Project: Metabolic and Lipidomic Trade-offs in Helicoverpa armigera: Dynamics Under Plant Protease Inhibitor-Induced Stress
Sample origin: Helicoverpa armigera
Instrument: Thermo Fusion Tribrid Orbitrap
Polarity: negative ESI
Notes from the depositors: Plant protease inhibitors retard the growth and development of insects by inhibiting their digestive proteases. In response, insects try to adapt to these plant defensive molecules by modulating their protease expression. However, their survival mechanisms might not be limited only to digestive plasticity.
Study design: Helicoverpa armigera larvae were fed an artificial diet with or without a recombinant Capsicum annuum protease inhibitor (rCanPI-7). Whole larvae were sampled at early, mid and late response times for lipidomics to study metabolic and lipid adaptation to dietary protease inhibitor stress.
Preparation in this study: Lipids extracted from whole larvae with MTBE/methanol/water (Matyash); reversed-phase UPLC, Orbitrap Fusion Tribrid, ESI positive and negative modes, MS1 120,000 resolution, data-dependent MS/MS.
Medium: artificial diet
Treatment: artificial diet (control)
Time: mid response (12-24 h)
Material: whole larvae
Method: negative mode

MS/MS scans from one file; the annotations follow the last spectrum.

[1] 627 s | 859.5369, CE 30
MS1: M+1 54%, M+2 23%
[859.5347, 100%] (precursor)|[781.5847, 6%]|[705.0002, 6%]|[581.3081, 16%] (C27H50O11P-)|[419.2592, 22%] (C28H35O3-)|[407.4767, 5%]|[364.7949, 5%]|[337.3269, 5%]|[297.0384, 9%] (C9H14O9P-)|[283.2643, 55%] (C18H35O2-)|[281.2488, 13%] (C18H33O2-)|[279.2320, 18%] (C18H31O2-)|[277.2176, 48%] (C18H29O2-)|[241.0118, 57%] (C6H10O8P-)|[223.0010, 18%] (C6H8O7P-)|[152.9955, 14%] (C3H6O5P-)|[152.1869, 5%]|[99.1122, 5%]
[2] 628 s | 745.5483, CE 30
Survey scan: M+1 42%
[685.5295, 100%] (C38H74N2O6P- (C2H4O2 lost))|[279.2331, 24%] (C18H31O2-)|[255.2332, 9%] (C16H31O2-)|[168.0431, 22%] (C4H11NO4P-)|[152.9958, 1%]|[78.9589, 4%] (O3P-)
[3] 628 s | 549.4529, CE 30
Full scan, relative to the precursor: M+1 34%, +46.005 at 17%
[549.4523, 8%] (precursor)|[311.2228, 25%] (C18H31O4-)|[293.2122, 24%] (C18H29O3-)|[275.2014, 4%]|[255.2331, 100%] (C16H31O2-)|[225.0657, 1%]|[211.1337, 2%]|[193.1228, 3%]|[171.1022, 3%]|[122.8918, 1%]
[4] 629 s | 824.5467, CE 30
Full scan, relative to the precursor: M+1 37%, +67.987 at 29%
[764.5223, 9%] (C43H75NO8P- (C2H4O2 lost))|[664.5845, 2%]|[553.7295, 2%]|[513.9324, 2%]|[504.3083, 3%]|[502.2966, 2%]|[498.8401, 2%]|[421.4880, 2%]|[394.7611, 2%]|[301.2176, 12%] (C20H29O2-)|[279.2330, 88%] (C18H31O2-)|[277.2174, 100%] (C18H29O2-)|[270.2112, 2%]|[257.2275, 4%]|[255.2332, 12%] (C16H31O2-)|[252.9677, 2%]|[224.0695, 4%] (C7H15NO5P-)|[168.0428, 4%]
[5] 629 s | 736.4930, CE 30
[686.5309, 3%]|[676.5389, 4%]|[511.0622, 3%]|[435.7447, 3%]|[366.2832, 3%]|[301.2178, 14%] (C20H29O2-)|[279.2332, 59%] (C18H31O2-)|[277.2174, 100%] (C18H29O2-)|[257.2277, 5%] (C19H29-)|[255.2333, 9%] (C16H31O2-)|[196.0380, 4%]|[186.0930, 3%]|[140.0115, 4%] (C2H7NO4P-)|[122.8723, 3%]|[112.9718, 3%]|[105.0332, 2%]|[75.9093, 3%]
[6] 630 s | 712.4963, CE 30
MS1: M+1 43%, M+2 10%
[712.4933, 2%] (precursor)|[452.2787, 4%] (C21H43NO7P-)|[279.2328, 2%]|[277.2175, 100%] (C18H29O2-)|[255.2332, 35%] (C16H31O2-)|[196.0381, 2%]|[140.0118, 3%]
[7] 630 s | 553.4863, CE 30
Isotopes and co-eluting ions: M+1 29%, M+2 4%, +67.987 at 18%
[553.4841, 4%] (precursor)|[477.4524, 1%]|[315.2542, 13%] (C18H35O4-)|[297.2437, 100%] (C18H33O3-)|[296.2311, 1%]|[295.2286, 1%]|[256.2363, 2%]|[255.2331, 86%] (C16H31O2-)
[8] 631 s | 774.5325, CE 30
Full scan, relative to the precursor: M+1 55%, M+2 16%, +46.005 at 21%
[714.5060, 16%] (C39H73NO8P- (C2H4O2 lost))|[592.2339, 2%]|[504.3118, 4%] (C25H47NO7P-)|[452.2772, 4%] (C21H43NO7P-)|[435.4659, 2%]|[406.4168, 2%]|[281.2480, 3%]|[279.2330, 100%] (C18H31O2-)|[255.2328, 9%] (C16H31O2-)|[253.2171, 3%]|[251.2018, 21%] (C16H27O2-)|[242.0574, 2%]|[227.2017, 87%] (C14H27O2-)|[225.1862, 2%]|[224.0688, 2%]|[168.0431, 3%]|[130.8618, 2%]
[9] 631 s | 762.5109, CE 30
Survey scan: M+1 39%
[702.5269, 33%]|[475.2981, 8%] (C28H44O4P-)|[413.1143, 8%] (C22H22O6P-)|[365.3794, 9%] (C25H49O-)|[301.2173, 86%] (C20H29O2-)|[281.2482, 100%] (C18H33O2-)|[277.8142, 8%]|[257.2274, 28%] (C19H29-)|[253.2179, 8%] (C16H29O2-)|[247.2498, 7%]|[241.2173, 10%] (C15H29O2-)|[203.1810, 10%] (C15H23-)|[168.0430, 22%] (C4H11NO4P-)|[142.0352, 8%]|[140.0115, 8%] (C2H7NO4P-)|[97.9363, 8%]
[10] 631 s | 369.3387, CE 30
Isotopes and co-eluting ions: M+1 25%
[369.3377, 100%] (precursor)|[323.3320, 62%] (C22H43O- (CH2O2 lost))|[291.7309, 3%]|[261.8755, 3%]|[243.9873, 3%]
[11] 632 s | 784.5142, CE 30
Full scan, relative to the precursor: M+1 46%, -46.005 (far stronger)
[697.4808, 20%] (C39H70O8P- (C3H5NO2 lost))|[616.1051, 4%]|[437.2684, 12%] (C21H42O7P-)|[435.2527, 11%] (C21H40O7P-)|[433.2369, 5%] (C21H38O7P-)|[419.2578, 14%]|[417.2424, 33%]|[415.2255, 12%] (C21H36O6P-)|[413.2088, 4%] (C21H34O6P-)|[370.0951, 3%]|[283.2641, 43%] (C18H35O2-)|[281.2487, 100%] (C18H33O2-)|[279.2331, 60%] (C18H31O2-)|[277.2171, 14%] (C18H29O2-)|[264.9413, 4%]|[261.1810, 3%]|[208.7634, 4%]|[192.1429, 3%]|[191.8082, 3%]|[157.9615, 4%]|[152.9958, 58%] (C3H6O5P-)|[129.8851, 4%]|[116.8679, 3%]|[96.9693, 3%]|[86.9730, 3%]|[78.9587, 13%] (O3P-)
[12] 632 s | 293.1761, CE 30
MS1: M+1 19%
[236.1055, 67%] (C13H16O4-•)|[221.1548, 100%] (C14H21O2- (C3H4O2 lost))|[220.1469, 41%] (C14H20O2-•)|[218.0947, 2%]|[192.1153, 5%]

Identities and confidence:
1 (859.5369): Level 3: PI 18:0_18:3 | C45H81O13P | [M-H]-.
2 (745.5483): [M+HCOO]- of SM 34:2;O2, C39H77N2O6P (rule-based lipid annotation).
3 (549.4529): Ion formula C34H61O5-; adduct and structure open. Estimated probability 1.00.
4 (824.5467): Fragments are those of a phosphatidylcholine. Mass fits PC 18:2_18:3, C44H78NO8P, as [M+HCOO]-.
5 (736.4930): Fragments are those of a phosphatidylethanolamine. Mass fits PE 18:2_18:3, C41H72NO8P, as [M-H]-. Chain lengths come from the fragments; sn-positions and double-bond positions are open.
6 (712.4963): Lipid: PE 16:0_18:3 (C39H72NO8P, [M-H]-).
7 (553.4863): Ion formula C34H65O5-; adduct and structure open.
8 (774.5325): PC 14:0_18:2, C40H76NO8P, [M+HCOO]-; phosphatidylcholine by its class-specific fragments.
9 (762.5109): PE 18:1_20:5, C43H74NO8P, [M-H]-; phosphatidylethanolamine by its class-specific fragments.
10 (369.3387): Ion formula C23H45O3-; adduct and structure open.
11 (784.5142): Fragments are those of a phosphatidylserine. Mass fits PS 18:1_18:2, C42H76NO10P, as [M-H]-.
12 (293.1761): Precursor ion composition C17H25O4-; no structure assigned.
